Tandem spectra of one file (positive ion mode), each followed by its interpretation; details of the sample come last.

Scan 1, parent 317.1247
275.0777 100 <C12H11N4O4+ (C3H6 lost)>, 167.0202 45 <C5H3N4O3+>, 317.1244 12 <C15H17N4O4+ precursor>, 86.0966 10 <C5H12N+>, 109.0650 9 <C7H9O+>, 107.0492 9 <C7H7O+>, 143.1181 6, 156.0770 5 <C6H10N3O2+>
Interpretation: C15H17N4O4+; most likely C15H16N4O4 as [M+H]+. No structure assigned. It comes off at 2.2 min.

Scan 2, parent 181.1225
121.1014 100 <C9H13+ (C2H4O2 lost)>, 163.1120 67 <C11H15O+ (H2O lost)>, 181.1221 29 <C11H17O2+ precursor>, 123.0806 28 <C8H11O+ (C3H6O lost)>, 145.1015 23 <C11H13+ (2 H2O lost)>, 93.0700 20 <C7H9+ (C4H8O2 lost)>, 135.1170 20 <C10H15+ (CH2O2 lost)>, 81.0702 15 <C6H9+>, 107.0857 13 <C8H11+ (C3H6O2 lost)>, 105.0700 11 <C8H9+ (C3H8O2 lost)>, 83.0492 9 <C5H7O+ (C6H10O lost)>, 125.0711 9, 119.0857 9 <C9H11+ (C2H6O2 lost)>, 164.1365 9, 111.9685 8, 89.0599 8, 95.0857 8 <C7H11+ (C4H6O2 lost)>, 90.0631 8, 107.0705 7, 79.0546 7 <C6H7+>, 108.0740 6, 102.0997 5
Interpretation: Ion formula C11H17O2+; adduct and structure open. It comes off at 2.4 min.

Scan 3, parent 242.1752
123.1170 100 <C9H15+>, 102.0915 98, 171.1256 59, 81.0702 54 <C6H9+>, 202.1076 51, 193.1389 37, 145.0498 24, 140.1436 23, 84.0812 17, 242.1741 12 <C13H24NO3+ precursor>, 95.0857 12 <C7H11+>, 85.0650 11 <C5H9O+>, 143.0945 8, 86.0966 6
Interpretation: Ion formula C13H24NO3+; adduct and structure open. This ion alone may not settle the call. It comes off at 2.1 min.

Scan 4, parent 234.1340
217.1075 100 <C10H17O5+ (NH3 lost)>, 173.0811 43 <C8H13O4+ (C2H7NO lost)>, 155.0705 30 <C8H11O3+ (C2H9NO2 lost)>, 111.0442 17 <C6H7O2+>, 199.0967 7 <C10H15O4+ (H2O + NH3 lost)>, 129.0548 6 <C6H9O3+>
Interpretation: Ion formula C10H20NO5+; adduct and structure open. It comes off at 2.2 min.

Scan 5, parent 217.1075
155.0705 100 <C8H11O3+ (C2H6O2 lost)>, 173.0812 94 <C8H13O4+ (C2H4O lost)>, 217.1076 74 <C10H17O5+ precursor>, 111.0443 57 <C6H7O2+>, 129.0548 23 <C6H9O3+ (C4H8O2 lost)>, 83.0494 15 <C5H7O+>, 101.0599 13 <C5H9O2+>, 199.0967 11 <C10H15O4+ (H2O lost)>, 89.0599 10 <C4H9O2+>, 127.0756 5 <C7H11O2+ (C3H6O3 lost)>
Interpretation: Ion formula C10H17O5+; adduct and structure open. It comes off at 2.2 min.

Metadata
Source: Homo sapiens
MS platform: Q Exactive
Study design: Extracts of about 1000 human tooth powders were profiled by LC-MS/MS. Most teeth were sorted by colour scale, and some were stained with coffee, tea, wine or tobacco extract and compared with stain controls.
Extract: methanol-water (1:1)
Method: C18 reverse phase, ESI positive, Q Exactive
Clinical group: no disease reported
Material: tooth powder
Title: phase2 1000 teeth
Keywords: Teeth, Stains
Repository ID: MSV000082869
